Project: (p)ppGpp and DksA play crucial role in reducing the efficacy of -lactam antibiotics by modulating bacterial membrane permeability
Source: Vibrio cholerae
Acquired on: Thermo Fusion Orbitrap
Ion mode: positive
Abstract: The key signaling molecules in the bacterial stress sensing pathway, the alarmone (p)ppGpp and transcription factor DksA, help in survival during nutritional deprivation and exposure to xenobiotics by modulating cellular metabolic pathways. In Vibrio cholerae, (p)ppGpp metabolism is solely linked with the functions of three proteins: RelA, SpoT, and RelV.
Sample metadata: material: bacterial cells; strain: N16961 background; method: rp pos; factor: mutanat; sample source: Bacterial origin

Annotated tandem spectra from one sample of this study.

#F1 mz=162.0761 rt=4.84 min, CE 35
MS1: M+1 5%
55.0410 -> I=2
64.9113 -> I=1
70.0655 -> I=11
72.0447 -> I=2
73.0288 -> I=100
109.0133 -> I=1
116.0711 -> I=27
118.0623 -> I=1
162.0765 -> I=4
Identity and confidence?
Ion formula C6H12NO4+; adduct and structure open.
Annotated peaks: 70.0655 C4H8N+ (loss of C2H4O4); 73.0288 C3H5O2+ (loss of C3H7NO2); 116.0711 C5H10NO2+ (loss of CH2O2); 162.0765 precursor

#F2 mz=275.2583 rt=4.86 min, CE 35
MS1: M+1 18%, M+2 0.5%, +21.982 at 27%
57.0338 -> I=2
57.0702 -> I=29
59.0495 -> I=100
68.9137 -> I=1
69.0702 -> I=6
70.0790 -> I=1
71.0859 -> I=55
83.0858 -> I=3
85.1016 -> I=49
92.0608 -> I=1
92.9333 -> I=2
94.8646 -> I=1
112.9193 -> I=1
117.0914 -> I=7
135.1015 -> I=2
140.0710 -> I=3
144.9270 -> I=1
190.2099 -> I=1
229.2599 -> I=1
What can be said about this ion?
Likely formula C16H34O3 ([M+H]+, ion C16H35O3+).
Structure candidates for C16H34O3 [M+H]+, most likely first: 1-(1-decoxypropan-2-yloxy)propan-2-ol, CCCCCCCCCCOCC(C)OCC(C)O 0.11; CC(C)CCCC(C)CCOCC(C)OCC(C)O (in silico) 0.08; not listed 0.81
Annotated peaks: 57.0702 C4H9+; 59.0495 C3H7O+; 69.0702 C5H9+; 71.0859 C5H11+; 85.1016 C6H13+; 117.0914 C6H13O2+

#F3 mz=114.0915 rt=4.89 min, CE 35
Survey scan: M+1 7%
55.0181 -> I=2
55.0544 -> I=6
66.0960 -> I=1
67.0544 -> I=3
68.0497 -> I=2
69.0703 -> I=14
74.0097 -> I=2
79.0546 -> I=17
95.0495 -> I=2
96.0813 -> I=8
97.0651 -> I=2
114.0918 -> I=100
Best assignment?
Ion formula C6H12NO+; adduct and structure open.
Annotated peaks: 55.0181 C3H3O+ (loss of C3H9N); 55.0544 C4H7+ (loss of C2H5NO); 67.0544 C5H7+ (loss of CH5NO); 68.0497 C4H6N+ (loss of C2H6O); 69.0703 C5H9+ (loss of CH3NO); 79.0546 C6H7+ (loss of H2O + NH3); 96.0813 C6H10N+ (loss of H2O); 97.0651 C6H9O+ (loss of NH3); 114.0918 precursor

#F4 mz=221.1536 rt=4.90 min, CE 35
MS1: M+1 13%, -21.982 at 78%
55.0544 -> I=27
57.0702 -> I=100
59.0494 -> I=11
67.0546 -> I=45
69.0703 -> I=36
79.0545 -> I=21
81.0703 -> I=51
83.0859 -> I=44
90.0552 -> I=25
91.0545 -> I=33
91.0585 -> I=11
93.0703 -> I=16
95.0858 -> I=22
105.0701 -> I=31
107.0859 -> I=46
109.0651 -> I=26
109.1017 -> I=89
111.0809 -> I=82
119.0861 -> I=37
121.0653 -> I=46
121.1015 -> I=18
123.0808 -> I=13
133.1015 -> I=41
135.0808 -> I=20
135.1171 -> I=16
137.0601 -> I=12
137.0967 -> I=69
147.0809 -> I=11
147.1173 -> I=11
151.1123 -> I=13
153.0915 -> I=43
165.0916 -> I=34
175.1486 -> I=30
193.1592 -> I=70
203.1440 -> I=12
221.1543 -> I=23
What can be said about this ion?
Ion formula C14H21O2+; adduct and structure open.
Annotated peaks: 55.0544 C4H7+; 57.0702 C4H9+; 59.0494 C3H7O+; 67.0546 C5H7+; 69.0703 C5H9+; 79.0545 C6H7+; 81.0703 C6H9+; 83.0859 C6H11+; 91.0545 C7H7+; 93.0703 C7H9+; 95.0858 C7H11+; 105.0701 C8H9+; 107.0859 C8H11+; 109.0651 C7H9O+; 109.1017 C8H13+; 111.0809 C7H11O+; 119.0861 C9H11+; 121.0653 C8H9O+; 121.1015 C9H13+; 123.0808 C8H11O+ (loss of C6H10O); 133.1015 C10H13+ (loss of C4H8O2); 135.0808 C9H11O+ (loss of C5H10O); 135.1171 C10H15+ (loss of C4H6O2); 137.0601 C8H9O2+ (loss of C6H12); 137.0967 C9H13O+ (loss of C5H8O); 147.0809 C10H11O+ (loss of C4H10O); 147.1173 C11H15+ (loss of C3H6O2); 151.1123 C10H15O+ (loss of C4H6O); 153.0915 C9H13O2+ (loss of C5H8); 165.0916 C10H13O2+ (loss of C4H8); 175.1486 C13H19+ (loss of CH2O2); 193.1592 C13H21O+ (loss of CO); 203.1440 C14H19O+ (loss of H2O); 221.1543 precursor

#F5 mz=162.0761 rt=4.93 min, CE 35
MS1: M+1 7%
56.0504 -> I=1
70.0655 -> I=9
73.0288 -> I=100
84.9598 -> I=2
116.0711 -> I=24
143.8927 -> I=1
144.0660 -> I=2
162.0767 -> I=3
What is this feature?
Ion formula C6H12NO4+; adduct and structure open.
Annotated peaks: 70.0655 C4H8N+ (loss of C2H4O4); 73.0288 C3H5O2+ (loss of C3H7NO2); 116.0711 C5H10NO2+ (loss of CH2O2); 162.0767 precursor

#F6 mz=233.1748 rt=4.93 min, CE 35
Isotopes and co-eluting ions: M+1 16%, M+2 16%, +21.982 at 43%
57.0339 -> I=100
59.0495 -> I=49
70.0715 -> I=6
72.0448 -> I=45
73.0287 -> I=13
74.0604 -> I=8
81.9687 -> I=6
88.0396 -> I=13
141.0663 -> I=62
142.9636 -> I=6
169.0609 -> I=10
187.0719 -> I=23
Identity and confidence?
Ion formula C12H25O4+; adduct and structure open.
Annotated peaks: 57.0339 C3H5O+; 59.0495 C3H7O+; 73.0287 C3H5O2+

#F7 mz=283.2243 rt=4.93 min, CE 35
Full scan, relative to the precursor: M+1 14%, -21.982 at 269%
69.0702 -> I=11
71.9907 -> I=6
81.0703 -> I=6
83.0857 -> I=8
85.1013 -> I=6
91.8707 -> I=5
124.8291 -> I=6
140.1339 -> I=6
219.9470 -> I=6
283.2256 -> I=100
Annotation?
Ion formula C15H32NaO3+; adduct and structure open. Likely class: Organooxygen compounds. Another ion of the same compound would help confirm this.
Annotated peaks: 69.0702 C5H9+; 81.0703 C6H9+; 83.0857 C6H11+; 85.1013 C6H13+; 283.2256 precursor

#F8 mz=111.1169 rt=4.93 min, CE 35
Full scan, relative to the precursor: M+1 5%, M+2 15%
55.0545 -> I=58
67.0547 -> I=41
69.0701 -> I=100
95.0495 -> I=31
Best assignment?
Ion formula C8H15+; adduct and structure open.
Annotated peaks: 55.0545 C4H7+ (loss of C4H8); 67.0547 C5H7+ (loss of C3H8); 69.0701 C5H9+ (loss of C3H6)

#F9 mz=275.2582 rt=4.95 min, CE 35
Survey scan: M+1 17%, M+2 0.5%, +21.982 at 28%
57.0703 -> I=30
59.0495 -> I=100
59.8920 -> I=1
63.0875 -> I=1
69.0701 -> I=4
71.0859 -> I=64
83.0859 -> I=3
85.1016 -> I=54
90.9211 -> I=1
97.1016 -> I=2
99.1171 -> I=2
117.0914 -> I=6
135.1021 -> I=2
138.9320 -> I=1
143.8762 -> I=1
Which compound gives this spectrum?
Likely formula C16H34O3 ([M+H]+, ion C16H35O3+).
Structure candidates for C16H34O3 [M+H]+, most likely first: 1-(1-decoxypropan-2-yloxy)propan-2-ol, CCCCCCCCCCOCC(C)OCC(C)O 0.11; CC(C)CCCC(C)CCOCC(C)OCC(C)O (in silico) 0.08; not listed 0.81
Annotated peaks: 57.0703 C4H9+; 59.0495 C3H7O+; 71.0859 C5H11+; 85.1016 C6H13+; 117.0914 C6H13O2+

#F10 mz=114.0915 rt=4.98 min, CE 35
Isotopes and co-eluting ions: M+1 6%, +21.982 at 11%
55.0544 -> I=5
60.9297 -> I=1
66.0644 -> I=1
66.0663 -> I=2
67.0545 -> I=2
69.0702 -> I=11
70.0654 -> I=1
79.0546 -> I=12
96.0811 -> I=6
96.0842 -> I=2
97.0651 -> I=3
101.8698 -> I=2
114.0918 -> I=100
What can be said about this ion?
Ion formula C6H12NO+; adduct and structure open.
Annotated peaks: 55.0544 C4H7+ (loss of C2H5NO); 67.0545 C5H7+ (loss of CH5NO); 69.0702 C5H9+ (loss of CH3NO); 70.0654 C4H8N+ (loss of C2H4O); 79.0546 C6H7+ (loss of H2O + NH3); 96.0811 C6H10N+ (loss of H2O); 97.0651 C6H9O+ (loss of NH3); 114.0918 precursor

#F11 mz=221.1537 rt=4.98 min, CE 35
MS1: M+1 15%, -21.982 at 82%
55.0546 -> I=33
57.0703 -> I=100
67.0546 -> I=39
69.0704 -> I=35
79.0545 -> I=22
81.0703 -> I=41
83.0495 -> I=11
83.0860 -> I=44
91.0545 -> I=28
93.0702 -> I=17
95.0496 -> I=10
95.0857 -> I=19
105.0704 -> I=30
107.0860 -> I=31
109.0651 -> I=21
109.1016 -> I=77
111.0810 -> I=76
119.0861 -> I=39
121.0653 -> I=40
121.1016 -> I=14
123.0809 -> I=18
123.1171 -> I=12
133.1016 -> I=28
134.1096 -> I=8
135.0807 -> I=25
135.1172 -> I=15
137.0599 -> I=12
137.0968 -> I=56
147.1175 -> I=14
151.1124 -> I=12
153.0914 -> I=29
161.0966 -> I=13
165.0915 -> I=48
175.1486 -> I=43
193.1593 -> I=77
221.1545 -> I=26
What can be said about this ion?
Ion formula C14H21O2+; adduct and structure open.
Annotated peaks: 55.0546 C4H7+; 57.0703 C4H9+; 67.0546 C5H7+; 69.0704 C5H9+; 79.0545 C6H7+; 81.0703 C6H9+; 83.0495 C5H7O+; 83.0860 C6H11+; 91.0545 C7H7+; 93.0702 C7H9+; 95.0496 C6H7O+; 95.0857 C7H11+; 105.0704 C8H9+; 107.0860 C8H11+; 109.0651 C7H9O+; 109.1016 C8H13+; 111.0810 C7H11O+; 119.0861 C9H11+; 121.0653 C8H9O+; 121.1016 C9H13+; 123.0809 C8H11O+ (loss of C6H10O); 123.1171 C9H15+ (loss of C5H6O2); 133.1016 C10H13+ (loss of C4H8O2); 135.0807 C9H11O+ (loss of C5H10O); 135.1172 C10H15+ (loss of C4H6O2); 137.0599 C8H9O2+ (loss of C6H12); 137.0968 C9H13O+ (loss of C5H8O); 147.1175 C11H15+ (loss of C3H6O2); 151.1124 C10H15O+ (loss of C4H6O); 153.0914 C9H13O2+ (loss of C5H8); 161.0966 C11H13O+ (loss of C3H8O); 165.0915 C10H13O2+ (loss of C4H8); 175.1486 C13H19+ (loss of CH2O2); 193.1593 C13H21O+ (loss of CO); 221.1545 precursor

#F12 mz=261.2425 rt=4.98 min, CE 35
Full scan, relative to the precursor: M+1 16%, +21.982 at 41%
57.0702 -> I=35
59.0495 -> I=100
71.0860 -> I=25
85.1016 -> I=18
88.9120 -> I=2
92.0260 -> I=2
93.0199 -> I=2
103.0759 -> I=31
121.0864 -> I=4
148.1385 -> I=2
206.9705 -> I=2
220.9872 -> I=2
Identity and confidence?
Likely formula C15H32O3 ([M+H]+, ion C15H33O3+). Likely class: Organooxygen compounds.
Structure candidates for C15H32O3 [M+H]+, most likely first: 1-[2-(2-methoxyethoxy)ethoxy]decane, CCCCCCCCCCOCCOCCOC 0.45; not listed 0.55
Annotated peaks: 57.0702 C4H9+; 59.0495 C3H7O+; 71.0860 C5H11+; 85.1016 C6H13+; 103.0759 C5H11O2+

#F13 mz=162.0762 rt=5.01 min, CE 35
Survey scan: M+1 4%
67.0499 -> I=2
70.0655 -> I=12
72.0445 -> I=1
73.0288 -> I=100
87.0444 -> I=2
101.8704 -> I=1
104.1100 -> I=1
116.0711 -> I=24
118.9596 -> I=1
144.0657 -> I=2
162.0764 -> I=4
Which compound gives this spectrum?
Ion formula C6H12NO4+; adduct and structure open.
Annotated peaks: 70.0655 C4H8N+ (loss of C2H4O4); 73.0288 C3H5O2+ (loss of C3H7NO2); 116.0711 C5H10NO2+ (loss of CH2O2); 162.0764 precursor

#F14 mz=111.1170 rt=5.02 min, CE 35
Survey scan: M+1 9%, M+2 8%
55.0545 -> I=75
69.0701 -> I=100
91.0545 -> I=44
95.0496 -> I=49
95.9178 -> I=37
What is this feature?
Ion formula C8H15+; adduct and structure open.
Annotated peaks: 55.0545 C4H7+ (loss of C4H8); 69.0701 C5H9+ (loss of C3H6)

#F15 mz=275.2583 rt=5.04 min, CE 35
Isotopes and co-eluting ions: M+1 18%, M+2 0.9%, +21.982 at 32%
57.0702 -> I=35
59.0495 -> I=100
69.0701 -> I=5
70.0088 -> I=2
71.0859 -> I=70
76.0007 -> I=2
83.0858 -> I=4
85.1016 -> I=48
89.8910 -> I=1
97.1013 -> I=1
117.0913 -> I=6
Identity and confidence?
Likely formula C16H34O3 ([M+H]+, ion C16H35O3+).
Structure candidates for C16H34O3 [M+H]+, most likely first: 1-(1-decoxypropan-2-yloxy)propan-2-ol, CCCCCCCCCCOCC(C)OCC(C)O 0.11; CC(C)CCCC(C)CCOCC(C)OCC(C)O (in silico) 0.08; not listed 0.81
Annotated peaks: 57.0702 C4H9+; 59.0495 C3H7O+; 69.0701 C5H9+; 71.0859 C5H11+; 83.0858 C6H11+; 85.1016 C6H13+; 117.0913 C6H13O2+

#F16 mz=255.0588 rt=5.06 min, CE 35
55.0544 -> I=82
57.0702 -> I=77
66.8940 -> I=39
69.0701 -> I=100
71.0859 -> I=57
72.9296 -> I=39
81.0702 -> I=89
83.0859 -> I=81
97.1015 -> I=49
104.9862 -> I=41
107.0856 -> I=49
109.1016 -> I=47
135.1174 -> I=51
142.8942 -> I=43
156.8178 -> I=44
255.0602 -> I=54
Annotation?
Ion formula C8H12N2NaO6+; adduct and structure open. Likely class: Carboxylic acids and derivatives. Another ion of the same compound would help confirm this.
Annotated peaks: 55.0544 C4H7+; 57.0702 C4H9+; 69.0701 C5H9+; 71.0859 C5H11+; 81.0702 C6H9+; 83.0859 C6H11+; 255.0602 precursor

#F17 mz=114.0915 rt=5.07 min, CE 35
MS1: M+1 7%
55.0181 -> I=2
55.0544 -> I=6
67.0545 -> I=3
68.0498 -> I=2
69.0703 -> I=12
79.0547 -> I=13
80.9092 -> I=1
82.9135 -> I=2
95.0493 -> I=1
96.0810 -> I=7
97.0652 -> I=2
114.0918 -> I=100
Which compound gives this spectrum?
Ion formula C6H12NO+; adduct and structure open.
Annotated peaks: 55.0181 C3H3O+ (loss of C3H9N); 55.0544 C4H7+ (loss of C2H5NO); 67.0545 C5H7+ (loss of CH5NO); 68.0498 C4H6N+ (loss of C2H6O); 69.0703 C5H9+ (loss of CH3NO); 79.0547 C6H7+ (loss of H2O + NH3); 96.0810 C6H10N+ (loss of H2O); 97.0652 C6H9O+ (loss of NH3); 114.0918 precursor

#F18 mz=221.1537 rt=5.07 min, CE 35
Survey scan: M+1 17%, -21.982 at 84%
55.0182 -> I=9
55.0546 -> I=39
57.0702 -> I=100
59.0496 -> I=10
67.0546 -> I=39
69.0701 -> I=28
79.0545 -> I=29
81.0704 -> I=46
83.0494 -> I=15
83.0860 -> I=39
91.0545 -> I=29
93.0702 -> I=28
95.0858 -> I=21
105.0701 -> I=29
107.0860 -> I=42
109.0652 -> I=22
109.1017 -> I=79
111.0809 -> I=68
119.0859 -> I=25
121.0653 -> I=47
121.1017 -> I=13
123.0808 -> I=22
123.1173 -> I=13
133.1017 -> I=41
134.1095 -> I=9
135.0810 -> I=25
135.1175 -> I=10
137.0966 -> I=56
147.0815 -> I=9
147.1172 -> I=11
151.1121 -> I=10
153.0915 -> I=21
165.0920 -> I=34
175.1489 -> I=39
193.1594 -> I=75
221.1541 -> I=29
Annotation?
Ion formula C14H21O2+; adduct and structure open.
Annotated peaks: 55.0182 C3H3O+; 55.0546 C4H7+; 57.0702 C4H9+; 59.0496 C3H7O+; 67.0546 C5H7+; 69.0701 C5H9+; 79.0545 C6H7+; 81.0704 C6H9+; 83.0494 C5H7O+; 83.0860 C6H11+; 91.0545 C7H7+; 93.0702 C7H9+; 95.0858 C7H11+; 105.0701 C8H9+; 107.0860 C8H11+; 109.0652 C7H9O+; 109.1017 C8H13+; 111.0809 C7H11O+; 119.0859 C9H11+; 121.0653 C8H9O+; 121.1017 C9H13+; 123.0808 C8H11O+ (loss of C6H10O); 123.1173 C9H15+ (loss of C5H6O2); 133.1017 C10H13+ (loss of C4H8O2); 135.0810 C9H11O+ (loss of C5H10O); 135.1175 C10H15+ (loss of C4H6O2); 137.0966 C9H13O+ (loss of C5H8O); 147.0815 C10H11O+ (loss of C4H10O); 147.1172 C11H15+ (loss of C3H6O2); 151.1121 C10H15O+ (loss of C4H6O); 153.0915 C9H13O2+ (loss of C5H8); 165.0920 C10H13O2+ (loss of C4H8); 175.1489 C13H19+ (loss of CH2O2); 193.1594 C13H21O+ (loss of CO); 221.1541 precursor
